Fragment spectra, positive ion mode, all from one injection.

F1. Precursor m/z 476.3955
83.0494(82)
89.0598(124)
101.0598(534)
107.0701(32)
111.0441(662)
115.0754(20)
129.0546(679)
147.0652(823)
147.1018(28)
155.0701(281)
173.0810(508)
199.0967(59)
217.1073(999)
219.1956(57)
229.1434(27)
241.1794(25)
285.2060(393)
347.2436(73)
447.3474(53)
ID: Likely formula C26H50O6 ([M+NH4]+, ion C26H54NO6+). tR 11.8 min.
Annotated peaks: 83.0494 C5H7O+ | 101.0598 C5H9O2+ | 111.0441 C6H7O2+ | 129.0546 C6H9O3+ | 147.0652 C6H11O4+ | 155.0701 C8H11O3+ | 173.0810 C8H13O4+ | 199.0967 C10H15O4+ | 217.1073 C10H17O5+ | 219.1956 C12H27O3+ | 347.2436 C18H35O6+ (loss of C8H19N)

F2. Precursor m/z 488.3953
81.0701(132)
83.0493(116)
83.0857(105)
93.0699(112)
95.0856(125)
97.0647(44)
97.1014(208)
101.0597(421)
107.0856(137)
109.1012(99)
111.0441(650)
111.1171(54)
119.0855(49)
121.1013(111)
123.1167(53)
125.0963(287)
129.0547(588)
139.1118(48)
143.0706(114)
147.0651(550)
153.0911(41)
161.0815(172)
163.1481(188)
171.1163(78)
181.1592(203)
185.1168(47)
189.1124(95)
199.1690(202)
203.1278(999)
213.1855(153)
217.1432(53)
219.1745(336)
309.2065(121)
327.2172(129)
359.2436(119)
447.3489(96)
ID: Likely formula C27H50O6 ([M+NH4]+, ion C27H54NO6+). tR 11.8 min.
Annotated peaks: 81.0701 C6H9+ | 83.0493 C5H7O+ | 83.0857 C6H11+ | 93.0699 C7H9+ | 95.0856 C7H11+ | 97.0647 C6H9O+ | 97.1014 C7H13+ | 101.0597 C5H9O2+ | 107.0856 C8H11+ | 109.1012 C8H13+ | 111.0441 C6H7O2+ | 111.1171 C8H15+ | 119.0855 C9H11+ | 121.1013 C9H13+ | 123.1167 C9H15+ | 125.0963 C8H13O+ | 129.0547 C6H9O3+ | 139.1118 C9H15O+ | 143.0706 C7H11O3+ | 147.0651 C6H11O4+ | 153.0911 C9H13O2+ | 161.0815 C7H13O4+ | 163.1481 C12H19+ | 171.1163 C13H15+ | 181.1592 C12H21O+ | 185.1168 C10H17O3+ | 189.1124 C9H17O4+ | 199.1690 C12H23O2+ | 203.1278 C10H19O4+ | 213.1855 C13H25O2+ | 217.1432 C11H21O4+ | 219.1745 C15H23O+ | 359.2436 C19H35O6+ (loss of C8H19N)

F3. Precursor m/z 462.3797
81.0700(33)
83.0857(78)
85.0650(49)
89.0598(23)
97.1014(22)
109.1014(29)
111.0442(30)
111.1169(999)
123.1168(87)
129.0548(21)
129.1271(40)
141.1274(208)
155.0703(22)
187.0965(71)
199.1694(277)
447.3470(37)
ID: Likely formula C25H48O6 ([M+NH4]+, ion C25H52NO6+). tR 11.8 min.
Annotated peaks: 83.0857 C6H11+ | 85.0650 C5H9O+ | 111.1169 C8H15+ | 123.1168 C9H15+ | 141.1274 C9H17O+ | 187.0965 C9H15O4+ | 199.1694 C12H23O2+

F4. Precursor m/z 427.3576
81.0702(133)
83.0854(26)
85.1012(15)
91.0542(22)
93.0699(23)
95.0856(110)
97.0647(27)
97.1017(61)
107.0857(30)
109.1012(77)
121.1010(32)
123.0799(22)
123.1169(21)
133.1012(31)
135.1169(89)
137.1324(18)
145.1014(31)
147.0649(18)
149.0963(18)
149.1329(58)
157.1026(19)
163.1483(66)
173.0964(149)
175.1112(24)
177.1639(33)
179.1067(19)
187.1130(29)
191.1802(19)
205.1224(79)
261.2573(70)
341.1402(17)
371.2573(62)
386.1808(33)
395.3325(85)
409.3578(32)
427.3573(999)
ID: Composition C29H47O2+; not identified further. tR 12.1 min.
Annotated peaks: 81.0702 C6H9+ | 83.0854 C6H11+ | 85.1012 C6H13+ | 91.0542 C7H7+ | 93.0699 C7H9+ | 95.0856 C7H11+ | 97.0647 C6H9O+ | 97.1017 C7H13+ | 107.0857 C8H11+ | 109.1012 C8H13+ | 121.1010 C9H13+ | 123.0799 C8H11O+ | 123.1169 C9H15+ | 133.1012 C10H13+ | 135.1169 C10H15+ | 137.1324 C10H17+ | 145.1014 C11H13+ | 149.0963 C10H13O+ | 149.1329 C11H17+ | 163.1483 C12H19+ | 173.0964 C12H13O+ | 175.1112 C12H15O+ | 177.1639 C13H21+ | 179.1067 C11H15O2+ | 191.1802 C14H23+ | 205.1224 C13H17O2+ | 261.2573 C19H33+ (loss of C10H14O2) | 395.3325 C28H43O+ (loss of CH4O) | 427.3573 precursor

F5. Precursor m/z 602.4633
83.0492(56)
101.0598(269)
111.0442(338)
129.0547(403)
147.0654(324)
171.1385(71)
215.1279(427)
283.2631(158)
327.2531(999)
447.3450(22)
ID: Likely formula C33H60O8 ([M+NH4]+, ion C33H64NO8+). tR 12.2 min.
Candidates for C33H60O8 [M+NH4]+, with the chance of each: CCCCC(CC)COC(=O)CCCCC(=O)OCC(C)(C)COC(=O)CCCCC(=O)OCC(CC)CCCC (in silico), p=0.11 | none of these, p=0.89
Annotated peaks: 83.0492 C5H7O+ | 101.0598 C5H9O2+ | 111.0442 C6H7O2+ | 129.0547 C6H9O3+ | 147.0654 C6H11O4+ | 171.1385 C10H19O2+ | 215.1279 C11H19O4+ | 283.2631 C18H35O2+ | 327.2531 C19H35O4+

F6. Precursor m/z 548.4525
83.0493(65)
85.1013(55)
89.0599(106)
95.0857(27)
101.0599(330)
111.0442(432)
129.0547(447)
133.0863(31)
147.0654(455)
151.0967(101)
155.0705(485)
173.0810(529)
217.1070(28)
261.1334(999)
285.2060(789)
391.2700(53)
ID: Likely formula C30H58O7 ([M+NH4]+, ion C30H62NO7+). tR 12.2 min.
Annotated peaks: 83.0493 C5H7O+ | 85.1013 C6H13+ | 101.0599 C5H9O2+ | 111.0442 C6H7O2+ | 129.0547 C6H9O3+ | 147.0654 C6H11O4+ | 151.0967 C6H15O4+ | 155.0705 C8H11O3+ | 173.0810 C8H13O4+ | 261.1334 C12H21O6+ | 285.2060 C16H29O4+ | 391.2700 C20H39O7+ (loss of C10H23N)

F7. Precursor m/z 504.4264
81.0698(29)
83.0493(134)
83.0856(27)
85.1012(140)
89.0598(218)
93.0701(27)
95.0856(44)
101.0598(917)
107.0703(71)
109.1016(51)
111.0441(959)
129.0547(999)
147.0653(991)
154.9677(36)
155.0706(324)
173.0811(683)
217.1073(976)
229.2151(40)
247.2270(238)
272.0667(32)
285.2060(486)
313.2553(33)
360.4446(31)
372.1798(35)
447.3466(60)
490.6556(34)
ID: Likely formula C28H54O6 ([M+NH4]+, ion C28H58NO6+). tR 12.3 min.
Annotated peaks: 83.0493 C5H7O+ | 85.1012 C6H13+ | 95.0856 C7H11+ | 101.0598 C5H9O2+ | 107.0703 C4H11O3+ | 109.1016 C8H13+ | 111.0441 C6H7O2+ | 129.0547 C6H9O3+ | 147.0653 C6H11O4+ | 155.0706 C8H11O3+ | 173.0811 C8H13O4+ | 217.1073 C10H17O5+ | 247.2270 C14H31O3+

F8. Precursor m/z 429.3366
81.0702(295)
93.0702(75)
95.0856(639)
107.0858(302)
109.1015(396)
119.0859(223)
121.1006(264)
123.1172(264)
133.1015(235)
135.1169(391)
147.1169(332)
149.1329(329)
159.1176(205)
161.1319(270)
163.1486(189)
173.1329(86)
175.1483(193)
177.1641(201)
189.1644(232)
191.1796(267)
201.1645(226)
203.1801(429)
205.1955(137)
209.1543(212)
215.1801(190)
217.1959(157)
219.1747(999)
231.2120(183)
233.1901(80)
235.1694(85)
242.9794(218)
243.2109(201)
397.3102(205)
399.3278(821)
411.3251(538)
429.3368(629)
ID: Composition C28H45O3+; not identified further. tR 12.5 min.
Annotated peaks: 81.0702 C6H9+ | 93.0702 C7H9+ | 95.0856 C7H11+ | 107.0858 C8H11+ | 109.1015 C8H13+ | 119.0859 C9H11+ | 121.1006 C9H13+ | 123.1172 C9H15+ | 133.1015 C10H13+ | 135.1169 C10H15+ | 147.1169 C11H15+ | 149.1329 C11H17+ | 159.1176 C12H15+ | 161.1319 C12H17+ | 163.1486 C12H19+ | 173.1329 C13H17+ | 175.1483 C13H19+ | 177.1641 C13H21+ | 189.1644 C14H21+ | 191.1796 C14H23+ | 201.1645 C15H21+ | 203.1801 C15H23+ | 205.1955 C15H25+ | 209.1543 C13H21O2+ | 215.1801 C16H23+ | 217.1959 C16H25+ | 219.1747 C15H23O+ | 231.2120 C17H27+ (loss of C11H18O3) | 233.1901 C16H25O+ (loss of C12H20O2) | 235.1694 C15H23O2+ (loss of C13H22O) | 243.2109 C18H27+ (loss of C10H18O3) | 397.3102 C27H41O2+ (loss of CH4O) | 411.3251 C28H43O2+ (loss of H2O) | 429.3368 precursor

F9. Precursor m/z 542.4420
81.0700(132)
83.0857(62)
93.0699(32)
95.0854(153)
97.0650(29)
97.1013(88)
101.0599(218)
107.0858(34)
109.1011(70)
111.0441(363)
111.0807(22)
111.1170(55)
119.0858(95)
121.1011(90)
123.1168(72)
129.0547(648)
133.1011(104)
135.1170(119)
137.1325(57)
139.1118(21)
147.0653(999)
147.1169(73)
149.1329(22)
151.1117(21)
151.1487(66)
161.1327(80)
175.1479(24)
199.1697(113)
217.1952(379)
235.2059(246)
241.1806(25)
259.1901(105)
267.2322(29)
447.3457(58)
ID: Likely formula C31H56O6 ([M+NH4]+, ion C31H60NO6+). Class: Fatty Acyls. tR 12.6 min.
Annotated peaks: 81.0700 C6H9+ | 83.0857 C6H11+ | 95.0854 C7H11+ | 97.1013 C7H13+ | 101.0599 C5H9O2+ | 109.1011 C8H13+ | 111.0441 C6H7O2+ | 111.1170 C8H15+ | 119.0858 C9H11+ | 121.1011 C9H13+ | 123.1168 C9H15+ | 129.0547 C6H9O3+ | 133.1011 C10H13+ | 135.1170 C10H15+ | 137.1325 C10H17+ | 147.0653 C6H11O4+ | 147.1169 C11H15+ | 151.1487 C11H19+ | 161.1327 C12H17+ | 199.1697 C12H23O2+ | 217.1952 C16H25+ | 235.2059 C16H27O+ | 259.1901 C14H27O4+

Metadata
Source given for the study: environmental samples
Instrument: Q Exactive
Study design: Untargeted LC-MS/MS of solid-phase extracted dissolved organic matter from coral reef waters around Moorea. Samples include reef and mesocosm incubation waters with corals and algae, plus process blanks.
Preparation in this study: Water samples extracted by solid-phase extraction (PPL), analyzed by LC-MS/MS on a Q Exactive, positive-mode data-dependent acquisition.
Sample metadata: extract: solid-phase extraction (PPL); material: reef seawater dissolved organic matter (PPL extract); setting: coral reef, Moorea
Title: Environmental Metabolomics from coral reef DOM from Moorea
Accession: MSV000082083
